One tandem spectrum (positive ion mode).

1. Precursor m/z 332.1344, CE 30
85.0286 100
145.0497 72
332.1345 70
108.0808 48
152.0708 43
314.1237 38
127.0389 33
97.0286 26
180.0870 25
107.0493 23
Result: Ion formula C14H22NO8+; adduct and structure open. Confidence 0.99. It comes off at 425 s.
Peak assignments: m/z 85.0286 C4H5O2+ | m/z 97.0286 C5H5O2+ | m/z 107.0493 C7H7O+ | m/z 108.0808 C7H10N+ | m/z 127.0389 C6H7O3+ | m/z 145.0497 C6H9O4+ | m/z 152.0708 C8H10NO2+ | m/z 180.0870 C6H14NO5+ | m/z 314.1237 C14H20NO7+ (loss of H2O) | m/z 332.1345 C14H22NO8+ precursor

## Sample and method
Organism: Arabidopsis thaliana
Mass spectrometer: Thermo Q Exactive HF hybrid Orbitrap
Run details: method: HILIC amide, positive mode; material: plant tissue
Study: Arabidopsis Nit1 knockout metabolomics
